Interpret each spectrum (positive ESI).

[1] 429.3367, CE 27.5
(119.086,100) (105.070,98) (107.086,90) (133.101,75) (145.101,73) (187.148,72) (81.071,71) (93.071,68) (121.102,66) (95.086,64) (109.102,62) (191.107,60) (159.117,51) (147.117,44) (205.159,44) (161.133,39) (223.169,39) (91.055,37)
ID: Ion formula C28H45O3+; adduct and structure open.
Peak assignments: m/z 223.169 C14H23O2+; m/z 205.159 C14H21O+; m/z 191.107 C12H15O2+; m/z 187.148 C14H19+; m/z 161.133 C12H17+; m/z 159.117 C12H15+; m/z 147.117 C11H15+; m/z 145.101 C11H13+; m/z 133.101 C10H13+; m/z 121.102 C9H13+; m/z 119.086 C9H11+; m/z 109.102 C8H13+; m/z 107.086 C8H11+; m/z 105.070 C8H9+; m/z 95.086 C7H11+; m/z 93.071 C7H9+; m/z 91.055 C7H7+; m/z 81.071 C6H9+

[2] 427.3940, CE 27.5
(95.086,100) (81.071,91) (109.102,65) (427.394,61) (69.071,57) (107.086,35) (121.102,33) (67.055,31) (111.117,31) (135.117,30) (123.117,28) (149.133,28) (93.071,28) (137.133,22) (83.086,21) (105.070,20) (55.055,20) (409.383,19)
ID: C30H51O+; most likely C30H50O as [M+H]+. No structure assigned. Likely class: Prenol lipids.
Structure candidates for C30H50O [M+H]+, most likely first: Friedelin, CC1C(=O)CCC2C1(C)CCC1C2(C)CCC2(C)C3CC(C)(C)CCC3(C)CCC12C: 0.48; Germanicol, CC1(C)C=C2C3CCC4C5(C)CCC(O)C(C)(C)C5CCC4(C)C3(C)CCC2(C)CC1: 0.08; CC1C(=O)CCC2C1(C)CCC1(C)C3(C)CCC4(C)CCC(C)(C)CC4C3CCC21C: 0.05; CC1CC(C)(C)CC2C1CCC1(C)C3CCC4(C)C(C)C(=O)CCC4C3(C)CCC21C: 0.03; something else: 0.36
Peak assignments: m/z 427.394 precursor; m/z 409.383 C30H49+ (loss of H2O); m/z 149.133 C11H17+; m/z 137.133 C10H17+; m/z 135.117 C10H15+; m/z 123.117 C9H15+; m/z 121.102 C9H13+; m/z 111.117 C8H15+; m/z 109.102 C8H13+; m/z 107.086 C8H11+; m/z 105.070 C8H9+; m/z 95.086 C7H11+; m/z 93.071 C7H9+; m/z 83.086 C6H11+; m/z 81.071 C6H9+; m/z 69.071 C5H9+; m/z 67.055 C5H7+; m/z 55.055 C4H7+

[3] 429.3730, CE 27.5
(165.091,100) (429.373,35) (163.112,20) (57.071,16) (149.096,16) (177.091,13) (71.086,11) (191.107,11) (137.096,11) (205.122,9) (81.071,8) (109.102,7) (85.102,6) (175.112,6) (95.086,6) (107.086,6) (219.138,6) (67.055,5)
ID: Ion formula C29H49O2+; adduct and structure open. Likely class: Prenol lipids.
Peak assignments: m/z 429.373 precursor; m/z 219.138 C14H19O2+; m/z 205.122 C13H17O2+; m/z 191.107 C12H15O2+; m/z 177.091 C11H13O2+; m/z 175.112 C12H15O+; m/z 165.091 C10H13O2+; m/z 163.112 C11H15O+; m/z 149.096 C10H13O+; m/z 137.096 C9H13O+; m/z 109.102 C8H13+; m/z 107.086 C8H11+; m/z 95.086 C7H11+; m/z 85.102 C6H13+; m/z 81.071 C6H9+; m/z 71.086 C5H11+; m/z 67.055 C5H7+; m/z 57.071 C4H9+

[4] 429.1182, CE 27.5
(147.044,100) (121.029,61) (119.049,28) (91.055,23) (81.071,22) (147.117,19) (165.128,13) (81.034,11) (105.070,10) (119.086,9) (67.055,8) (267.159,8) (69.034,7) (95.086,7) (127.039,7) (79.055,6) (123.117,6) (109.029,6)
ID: Ion formula C22H21O9+; adduct and structure open.
Peak assignments: m/z 147.117 C11H15+; m/z 147.044 C9H7O2+; m/z 127.039 C6H7O3+; m/z 121.029 C7H5O2+; m/z 119.086 C9H11+; m/z 119.049 C8H7O+; m/z 109.029 C6H5O2+; m/z 105.070 C8H9+; m/z 95.086 C7H11+; m/z 91.055 C7H7+; m/z 81.071 C6H9+; m/z 81.034 C5H5O+; m/z 79.055 C6H7+; m/z 69.034 C4H5O+; m/z 67.055 C5H7+

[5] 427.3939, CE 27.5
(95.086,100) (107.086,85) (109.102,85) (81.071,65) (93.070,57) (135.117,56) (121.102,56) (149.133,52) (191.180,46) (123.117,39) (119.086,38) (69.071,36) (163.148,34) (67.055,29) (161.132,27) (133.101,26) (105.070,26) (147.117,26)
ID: C30H51O+; most likely C30H50O as [M+H]+. No structure assigned. Likely class: Prenol lipids.
Structure candidates for C30H50O [M+H]+, most likely first: Friedelin, CC1C(=O)CCC2C1(C)CCC1C2(C)CCC2(C)C3CC(C)(C)CCC3(C)CCC12C: 0.48; Germanicol, CC1(C)C=C2C3CCC4C5(C)CCC(O)C(C)(C)C5CCC4(C)C3(C)CCC2(C)CC1: 0.08; CC1C(=O)CCC2C1(C)CCC1(C)C3(C)CCC4(C)CCC(C)(C)CC4C3CCC21C: 0.05; CC1CC(C)(C)CC2C1CCC1(C)C3CCC4(C)C(C)C(=O)CCC4C3(C)CCC21C: 0.03; something else: 0.36
Peak assignments: m/z 191.180 C14H23+; m/z 163.148 C12H19+; m/z 161.132 C12H17+; m/z 149.133 C11H17+; m/z 147.117 C11H15+; m/z 135.117 C10H15+; m/z 133.101 C10H13+; m/z 123.117 C9H15+; m/z 121.102 C9H13+; m/z 119.086 C9H11+; m/z 109.102 C8H13+; m/z 107.086 C8H11+; m/z 105.070 C8H9+; m/z 95.086 C7H11+; m/z 93.070 C7H9+; m/z 81.071 C6H9+; m/z 69.071 C5H9+; m/z 67.055 C5H7+

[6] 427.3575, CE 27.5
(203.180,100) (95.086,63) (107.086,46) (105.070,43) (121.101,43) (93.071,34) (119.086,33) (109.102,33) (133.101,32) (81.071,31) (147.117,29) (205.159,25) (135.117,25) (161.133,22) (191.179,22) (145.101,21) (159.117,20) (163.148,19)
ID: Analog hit: Dipterocarpol | CC(C)=CCCC(C)(O)C1CCC2(C)C1CCC1C3(C)CCC(=O)C(C)(C)C3CCC12C | [M+H-H2O]+ | delta +1.9793 | +O -CH2. (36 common, 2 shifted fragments) Ion formula C29H47O2+. The scaffold is a hypothesis.
Peak assignments: m/z 205.159 C14H21O+; m/z 203.180 C15H23+; m/z 191.179 C14H23+; m/z 163.148 C12H19+; m/z 161.133 C12H17+; m/z 159.117 C12H15+; m/z 147.117 C11H15+; m/z 145.101 C11H13+; m/z 135.117 C10H15+; m/z 133.101 C10H13+; m/z 121.101 C9H13+; m/z 119.086 C9H11+; m/z 109.102 C8H13+; m/z 107.086 C8H11+; m/z 105.070 C8H9+; m/z 95.086 C7H11+; m/z 93.071 C7H9+; m/z 81.071 C6H9+

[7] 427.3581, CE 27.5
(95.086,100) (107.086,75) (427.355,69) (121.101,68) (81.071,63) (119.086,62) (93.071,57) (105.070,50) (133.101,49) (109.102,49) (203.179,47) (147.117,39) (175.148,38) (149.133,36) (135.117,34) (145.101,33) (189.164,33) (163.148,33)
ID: Ion formula C29H47O2+; adduct and structure open.
Peak assignments: m/z 427.355 precursor; m/z 203.179 C15H23+; m/z 189.164 C14H21+; m/z 175.148 C13H19+; m/z 163.148 C12H19+; m/z 149.133 C11H17+; m/z 147.117 C11H15+; m/z 145.101 C11H13+; m/z 135.117 C10H15+; m/z 133.101 C10H13+; m/z 121.101 C9H13+; m/z 119.086 C9H11+; m/z 109.102 C8H13+; m/z 107.086 C8H11+; m/z 105.070 C8H9+; m/z 95.086 C7H11+; m/z 93.071 C7H9+; m/z 81.071 C6H9+

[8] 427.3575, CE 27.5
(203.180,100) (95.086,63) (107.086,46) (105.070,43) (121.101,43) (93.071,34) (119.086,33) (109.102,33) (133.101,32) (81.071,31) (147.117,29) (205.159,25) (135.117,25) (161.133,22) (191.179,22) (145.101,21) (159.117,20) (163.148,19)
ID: Level 3: related to the [M+H-H2O]+ ion of Dipterocarpol, CC(C)=CCCC(C)(O)C1CCC2(C)C1CCC1C3(C)CCC(=O)C(C)(C)C3CCC12C, with +O -CH2 (+1.9793 Da). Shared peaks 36, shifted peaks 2. That gives C29H47O2+. The link is tentative.
Peak assignments: m/z 205.159 C14H21O+; m/z 203.180 C15H23+; m/z 191.179 C14H23+; m/z 163.148 C12H19+; m/z 161.133 C12H17+; m/z 159.117 C12H15+; m/z 147.117 C11H15+; m/z 145.101 C11H13+; m/z 135.117 C10H15+; m/z 133.101 C10H13+; m/z 121.101 C9H13+; m/z 119.086 C9H11+; m/z 109.102 C8H13+; m/z 107.086 C8H11+; m/z 105.070 C8H9+; m/z 95.086 C7H11+; m/z 93.071 C7H9+; m/z 81.071 C6H9+

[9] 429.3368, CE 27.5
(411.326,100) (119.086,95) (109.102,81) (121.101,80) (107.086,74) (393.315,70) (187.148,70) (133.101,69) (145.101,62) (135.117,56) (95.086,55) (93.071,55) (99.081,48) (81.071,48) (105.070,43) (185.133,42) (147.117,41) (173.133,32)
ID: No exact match. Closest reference: Panaxatriol, CC1(C)CCCC(C)(C2CCC3(C)C2C(O)CC2C4(C)CCC(O)C(C)(C)C4C(O)CC23C)O1 ([M+H-H2O]+ 459.3833), shifted by -30.0470 (-C2H6). 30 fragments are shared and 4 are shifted. That gives C28H45O3+. The scaffold is a hypothesis.
Peak assignments: m/z 411.326 C28H43O2+ (loss of H2O); m/z 393.315 C28H41O+ (loss of 2 H2O); m/z 187.148 C14H19+; m/z 185.133 C14H17+; m/z 173.133 C13H17+; m/z 147.117 C11H15+; m/z 145.101 C11H13+; m/z 135.117 C10H15+; m/z 133.101 C10H13+; m/z 121.101 C9H13+; m/z 119.086 C9H11+; m/z 109.102 C8H13+; m/z 107.086 C8H11+; m/z 105.070 C8H9+; m/z 99.081 C6H11O+; m/z 95.086 C7H11+; m/z 93.071 C7H9+; m/z 81.071 C6H9+

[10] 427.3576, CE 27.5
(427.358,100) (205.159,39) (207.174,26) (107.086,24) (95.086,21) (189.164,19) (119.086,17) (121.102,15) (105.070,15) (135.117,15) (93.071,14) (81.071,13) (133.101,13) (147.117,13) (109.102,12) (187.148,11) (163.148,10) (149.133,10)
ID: Level 3: related to the [M+H]+ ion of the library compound, CC(=CCCC(C)C1CCC2(C)C3=CCC4C(C)(C)C(=O)CCC4(C)C3CCC12C)C(=O)O, with -CO (-27.9949 Da). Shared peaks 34, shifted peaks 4. Formula C29H46O2, [M+H]+. The scaffold is a hypothesis.
Peak assignments: m/z 427.358 precursor; m/z 207.174 C14H23O+; m/z 205.159 C14H21O+; m/z 189.164 C14H21+; m/z 187.148 C14H19+; m/z 163.148 C12H19+; m/z 149.133 C11H17+; m/z 147.117 C11H15+; m/z 135.117 C10H15+; m/z 133.101 C10H13+; m/z 121.102 C9H13+; m/z 119.086 C9H11+; m/z 109.102 C8H13+; m/z 107.086 C8H11+; m/z 105.070 C8H9+; m/z 95.086 C7H11+; m/z 93.071 C7H9+; m/z 81.071 C6H9+

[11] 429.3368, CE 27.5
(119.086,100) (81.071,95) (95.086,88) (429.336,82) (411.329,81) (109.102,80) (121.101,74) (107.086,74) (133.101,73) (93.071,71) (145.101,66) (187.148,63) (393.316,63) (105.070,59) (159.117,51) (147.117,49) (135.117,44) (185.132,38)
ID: Ion formula C28H45O3+; adduct and structure open.
Peak assignments: m/z 429.336 precursor; m/z 393.316 C28H41O+ (loss of 2 H2O); m/z 187.148 C14H19+; m/z 185.132 C14H17+; m/z 159.117 C12H15+; m/z 147.117 C11H15+; m/z 145.101 C11H13+; m/z 135.117 C10H15+; m/z 133.101 C10H13+; m/z 121.101 C9H13+; m/z 119.086 C9H11+; m/z 109.102 C8H13+; m/z 107.086 C8H11+; m/z 105.070 C8H9+; m/z 95.086 C7H11+; m/z 93.071 C7H9+; m/z 81.071 C6H9+

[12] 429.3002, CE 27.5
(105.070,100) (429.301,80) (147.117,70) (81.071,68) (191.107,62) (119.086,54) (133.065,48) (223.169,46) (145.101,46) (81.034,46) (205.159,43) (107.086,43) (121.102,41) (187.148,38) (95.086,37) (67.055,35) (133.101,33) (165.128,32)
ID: Ion formula C27H41O4+; adduct and structure open.
Structure candidates for C27H40O4 [M+H]+, most likely first: CC(=O)OC1CC2C3(C)CCCC(C)(C)C3CCC2(C)C2CC=C(C=O)C(C=O)C12C: 0.26; C=C1CC(O)C=CC2CC(=C)C(CCC(CC=CC)OC(=O)C(C)CC(C)C=C1C)O2: 0.11; something else: 0.63
Peak assignments: m/z 429.301 precursor; m/z 223.169 C14H23O2+; m/z 205.159 C14H21O+; m/z 191.107 C12H15O2+; m/z 187.148 C14H19+; m/z 165.128 C11H17O+; m/z 147.117 C11H15+; m/z 145.101 C11H13+; m/z 133.101 C10H13+; m/z 133.065 C9H9O+; m/z 121.102 C9H13+; m/z 119.086 C9H11+; m/z 107.086 C8H11+; m/z 105.070 C8H9+; m/z 95.086 C7H11+; m/z 81.071 C6H9+; m/z 81.034 C5H5O+; m/z 67.055 C5H7+

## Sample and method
Source given for the study: Rosa multiflora
Instrument: Q Exactive
Title: Reference metabolome of Rosa multiflora, several tissues, redundant spectra removed
